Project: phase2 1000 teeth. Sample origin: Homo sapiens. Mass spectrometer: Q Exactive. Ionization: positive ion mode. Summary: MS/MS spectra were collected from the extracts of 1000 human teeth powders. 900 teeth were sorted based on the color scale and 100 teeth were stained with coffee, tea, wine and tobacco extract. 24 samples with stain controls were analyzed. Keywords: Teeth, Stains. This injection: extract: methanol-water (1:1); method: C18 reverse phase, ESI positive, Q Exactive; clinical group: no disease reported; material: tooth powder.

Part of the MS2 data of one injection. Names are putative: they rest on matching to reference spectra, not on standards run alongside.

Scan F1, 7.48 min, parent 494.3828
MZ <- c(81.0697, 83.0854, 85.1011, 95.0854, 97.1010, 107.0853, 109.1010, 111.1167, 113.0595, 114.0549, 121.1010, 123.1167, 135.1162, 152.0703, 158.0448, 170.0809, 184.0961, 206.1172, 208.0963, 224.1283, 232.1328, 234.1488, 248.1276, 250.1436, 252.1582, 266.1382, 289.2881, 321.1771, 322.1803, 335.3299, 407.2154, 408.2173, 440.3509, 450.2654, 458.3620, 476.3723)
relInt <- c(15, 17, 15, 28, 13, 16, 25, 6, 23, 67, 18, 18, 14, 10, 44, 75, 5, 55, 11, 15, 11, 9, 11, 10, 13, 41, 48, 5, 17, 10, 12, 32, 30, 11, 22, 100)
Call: C29H52NO5+; most likely C29H51NO5 as [M+H]+. No structure assigned. (p = 0.85).
Peak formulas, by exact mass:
  81.0697 C6H9+
  83.0854 C6H11+
  85.1011 C6H13+
  95.0854 C7H11+
  97.1010 C7H13+
  107.0853 C8H11+
  109.1010 C8H13+
  111.1167 C8H15+
  113.0595 C6H9O2+
  114.0549 C5H8NO2+
  121.1010 C9H13+
  123.1167 C9H15+
  135.1162 C10H15+
  152.0703 C8H10NO2+
  158.0448 C6H8NO4+
  170.0809 C8H12NO3+
  184.0961 C9H14NO3+
  206.1172 C12H16NO2+
  208.0963 C11H14NO3+
  224.1283 C12H18NO3+
  232.1328 C14H18NO2+
  234.1488 C14H20NO2+
  248.1276 C14H18NO3+
  250.1436 C14H20NO3+
  252.1582 C14H22NO3+
  266.1382 C14H20NO4+
  289.2881 C21H37+
  335.3299 C23H43O+ (C6H9NO4 lost)
  440.3509 C29H46NO2+ (3 H2O lost)
  458.3620 C29H48NO3+ (2 H2O lost)
  476.3723 C29H50NO4+ (H2O lost)

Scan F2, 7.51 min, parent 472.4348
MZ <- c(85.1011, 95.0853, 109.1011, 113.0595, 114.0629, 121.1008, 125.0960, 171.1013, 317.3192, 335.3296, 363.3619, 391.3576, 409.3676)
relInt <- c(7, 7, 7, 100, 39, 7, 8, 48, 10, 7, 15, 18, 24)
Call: C28H58NO4+; most likely C28H54O4 as [M+NH4]+. No structure assigned. (p = 0.99).
Peak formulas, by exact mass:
  85.1011 C6H13+
  95.0853 C7H11+
  109.1011 C8H13+
  113.0595 C6H9O2+
  121.1008 C9H13+
  125.0960 C8H13O+
  171.1013 C9H15O3+
  363.3619 C25H47O+ (C3H11NO3 lost)
  391.3576 C26H47O2+ (C2H11NO2 lost)
  409.3676 C26H49O3+ (C2H9NO lost)

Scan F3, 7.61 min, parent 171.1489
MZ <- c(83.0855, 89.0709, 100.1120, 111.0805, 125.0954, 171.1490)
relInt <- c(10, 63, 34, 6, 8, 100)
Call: C9H19N2O+; most likely C9H18N2O as [M+H]+. No structure assigned. (p = 0.97).
Peak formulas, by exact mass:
  83.0855 C6H11+ (C3H8N2O lost)
  89.0709 C3H9N2O+ (C6H10 lost)
  100.1120 C6H14N+ (C3H5NO lost)
  111.0805 C7H11O+ (C2H8N2 lost)
  125.0954 C8H13O+ (CH6N2 lost)
  171.1490 C9H19N2O+ (precursor)
Structure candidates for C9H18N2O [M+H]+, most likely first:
  23% 1-Cyclohexyl-3-ethylurea, CCNC(=O)NC1CCCCC1
  7% 2-amino-N-cyclohexylpropanamide, CC(N)C(=O)NC1CCCCC1
  70% not listed

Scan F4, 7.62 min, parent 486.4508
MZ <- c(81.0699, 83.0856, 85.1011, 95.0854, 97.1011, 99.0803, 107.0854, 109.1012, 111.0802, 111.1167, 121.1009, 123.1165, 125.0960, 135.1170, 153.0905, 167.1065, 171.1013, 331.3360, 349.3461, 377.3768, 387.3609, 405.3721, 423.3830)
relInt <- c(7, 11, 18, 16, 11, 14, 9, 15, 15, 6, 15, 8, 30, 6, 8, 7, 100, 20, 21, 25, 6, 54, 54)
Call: C29H60NO4+; most likely C29H56O4 as [M+NH4]+. No structure assigned. (p = 0.97).
Peak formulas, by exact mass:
  81.0699 C6H9+
  83.0856 C6H11+
  85.1011 C6H13+
  95.0854 C7H11+
  97.1011 C7H13+
  99.0803 C6H11O+
  107.0854 C8H11+
  109.1012 C8H13+
  111.0802 C7H11O+
  111.1167 C8H15+
  121.1009 C9H13+
  123.1165 C9H15+
  125.0960 C8H13O+
  135.1170 C10H15+
  153.0905 C9H13O2+
  167.1065 C10H15O2+
  171.1013 C9H15O3+
  377.3768 C26H49O+ (C3H11NO3 lost)
  387.3609 C27H47O+ (C2H13NO3 lost)
  405.3721 C27H49O2+ (C2H11NO2 lost)
  423.3830 C27H51O3+ (C2H9NO lost)

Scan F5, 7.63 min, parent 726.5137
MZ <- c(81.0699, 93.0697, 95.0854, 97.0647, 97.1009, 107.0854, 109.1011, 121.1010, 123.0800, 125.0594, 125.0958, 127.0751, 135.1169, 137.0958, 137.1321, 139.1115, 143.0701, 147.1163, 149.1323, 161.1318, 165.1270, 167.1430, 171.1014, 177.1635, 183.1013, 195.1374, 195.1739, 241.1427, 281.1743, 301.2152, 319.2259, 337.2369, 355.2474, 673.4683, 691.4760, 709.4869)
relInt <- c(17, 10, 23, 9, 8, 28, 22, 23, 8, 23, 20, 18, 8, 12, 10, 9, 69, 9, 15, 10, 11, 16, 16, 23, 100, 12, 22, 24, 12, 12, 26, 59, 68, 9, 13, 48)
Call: Ion formula C40H72NO10+; adduct and structure open. (p = 0.98).
Peak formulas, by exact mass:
  81.0699 C6H9+
  93.0697 C7H9+
  95.0854 C7H11+
  97.0647 C6H9O+
  97.1009 C7H13+
  107.0854 C8H11+
  109.1011 C8H13+
  121.1010 C9H13+
  123.0800 C8H11O+
  125.0594 C7H9O2+
  125.0958 C8H13O+
  127.0751 C7H11O2+
  135.1169 C10H15+
  137.0958 C9H13O+
  137.1321 C10H17+
  139.1115 C9H15O+
  143.0701 C7H11O3+
  147.1163 C11H15+
  149.1323 C11H17+
  161.1318 C12H17+
  165.1270 C11H17O+
  167.1430 C11H19O+
  171.1014 C9H15O3+
  177.1635 C13H21+
  183.1013 C10H15O3+
  195.1374 C12H19O2+
  195.1739 C13H23O+
  241.1427 C13H21O4+
  281.1743 C16H25O4+
  301.2152 C20H29O2+
  319.2259 C20H31O3+
  337.2369 C20H33O4+
  355.2474 C20H35O5+
  673.4683 C40H65O8+ (2 H2O + NH3 lost)
  691.4760 C40H67O9+ (H2O + NH3 lost)
  709.4869 C40H69O10+ (NH3 lost)

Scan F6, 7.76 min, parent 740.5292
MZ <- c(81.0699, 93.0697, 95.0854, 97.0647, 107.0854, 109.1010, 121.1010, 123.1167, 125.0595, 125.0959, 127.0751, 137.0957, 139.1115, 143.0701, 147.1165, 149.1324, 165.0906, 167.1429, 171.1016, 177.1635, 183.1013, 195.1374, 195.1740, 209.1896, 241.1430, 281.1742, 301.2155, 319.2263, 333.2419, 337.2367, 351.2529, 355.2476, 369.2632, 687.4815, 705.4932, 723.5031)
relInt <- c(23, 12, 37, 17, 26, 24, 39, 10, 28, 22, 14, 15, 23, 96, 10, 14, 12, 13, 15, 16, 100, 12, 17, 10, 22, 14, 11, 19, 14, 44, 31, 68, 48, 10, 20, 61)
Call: C41H74NO10+; most likely C41H70O10 as [M+NH4]+. No structure assigned. (p = 0.99).
Peak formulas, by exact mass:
  81.0699 C6H9+
  93.0697 C7H9+
  95.0854 C7H11+
  97.0647 C6H9O+
  107.0854 C8H11+
  109.1010 C8H13+
  121.1010 C9H13+
  123.1167 C9H15+
  125.0595 C7H9O2+
  125.0959 C8H13O+
  127.0751 C7H11O2+
  137.0957 C9H13O+
  139.1115 C9H15O+
  143.0701 C7H11O3+
  147.1165 C11H15+
  149.1324 C11H17+
  165.0906 C10H13O2+
  167.1429 C11H19O+
  171.1016 C9H15O3+
  177.1635 C13H21+
  183.1013 C10H15O3+
  195.1374 C12H19O2+
  195.1740 C13H23O+
  209.1896 C14H25O+
  241.1430 C13H21O4+
  281.1742 C16H25O4+
  301.2155 C20H29O2+
  319.2263 C20H31O3+
  333.2419 C21H33O3+
  337.2367 C20H33O4+
  351.2529 C21H35O4+
  355.2476 C20H35O5+
  369.2632 C21H37O5+
  687.4815 C41H67O8+ (2 H2O + NH3 lost)
  705.4932 C41H69O9+ (H2O + NH3 lost)
  723.5031 C41H71O10+ (NH3 lost)

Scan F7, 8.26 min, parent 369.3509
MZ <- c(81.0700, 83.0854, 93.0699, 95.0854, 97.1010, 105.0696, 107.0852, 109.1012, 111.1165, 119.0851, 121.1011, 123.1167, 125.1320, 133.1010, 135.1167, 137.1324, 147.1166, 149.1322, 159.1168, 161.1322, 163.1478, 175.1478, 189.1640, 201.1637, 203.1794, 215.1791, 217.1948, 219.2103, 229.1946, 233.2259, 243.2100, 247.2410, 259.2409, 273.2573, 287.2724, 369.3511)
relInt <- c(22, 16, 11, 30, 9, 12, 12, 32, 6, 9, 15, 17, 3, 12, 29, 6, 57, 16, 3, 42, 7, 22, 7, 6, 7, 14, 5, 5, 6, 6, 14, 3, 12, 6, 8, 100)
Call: Ion formula C27H45+; adduct and structure open. (p = 1.00).
Peak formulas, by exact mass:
  81.0700 C6H9+
  83.0854 C6H11+
  93.0699 C7H9+
  95.0854 C7H11+
  97.1010 C7H13+
  105.0696 C8H9+
  107.0852 C8H11+
  109.1012 C8H13+
  111.1165 C8H15+
  119.0851 C9H11+
  121.1011 C9H13+
  123.1167 C9H15+
  125.1320 C9H17+
  133.1010 C10H13+
  135.1167 C10H15+
  137.1324 C10H17+
  147.1166 C11H15+
  149.1322 C11H17+
  159.1168 C12H15+
  161.1322 C12H17+
  163.1478 C12H19+
  175.1478 C13H19+ (C14H26 lost)
  189.1640 C14H21+ (C13H24 lost)
  201.1637 C15H21+ (C12H24 lost)
  203.1794 C15H23+ (C12H22 lost)
  215.1791 C16H23+ (C11H22 lost)
  217.1948 C16H25+ (C11H20 lost)
  219.2103 C16H27+ (C11H18 lost)
  229.1946 C17H25+ (C10H20 lost)
  233.2259 C17H29+ (C10H16 lost)
  243.2100 C18H27+ (C9H18 lost)
  247.2410 C18H31+ (C9H14 lost)
  259.2409 C19H31+ (C8H14 lost)
  273.2573 C20H33+ (C7H12 lost)
  287.2724 C21H35+ (C6H10 lost)
  369.3511 C27H45+ (precursor)

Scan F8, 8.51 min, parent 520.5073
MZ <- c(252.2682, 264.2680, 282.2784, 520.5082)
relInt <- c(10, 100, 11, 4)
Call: Cer 18:1;O2/16:0, C34H67NO3, [M+H-H2O]+; ceramide by its class-specific fragments.
Peak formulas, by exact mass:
  252.2682 C17H34N+
  264.2680 C18H34N+
  282.2784 C18H36NO+
  520.5082 C34H66NO2+ (precursor)

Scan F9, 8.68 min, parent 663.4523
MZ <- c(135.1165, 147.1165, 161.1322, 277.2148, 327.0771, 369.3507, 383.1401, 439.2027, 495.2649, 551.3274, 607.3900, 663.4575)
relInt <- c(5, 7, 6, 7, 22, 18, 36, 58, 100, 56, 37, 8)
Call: [M+H]+ of C42H63O4P. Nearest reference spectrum Tris(2,4-di-tert-butylphenyl)phosphate, CC(C)(C)c1ccc(OP(=O)(Oc2ccc(C(C)(C)C)cc2C(C)(C)C)Oc2ccc(C(C)(C)C)cc2C(C)(C)C)c(C(C)(C)C)c1; the fit is partial, so an isomer is as likely.
Peak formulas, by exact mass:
  383.1401 C22H24O4P+
  439.2027 C26H32O4P+
  495.2649 C30H40O4P+ (C12H24 lost)
  551.3274 C34H48O4P+ (C8H16 lost)
  607.3900 C38H56O4P+ (C4H8 lost)
  663.4575 C42H64O4P+ (precursor)
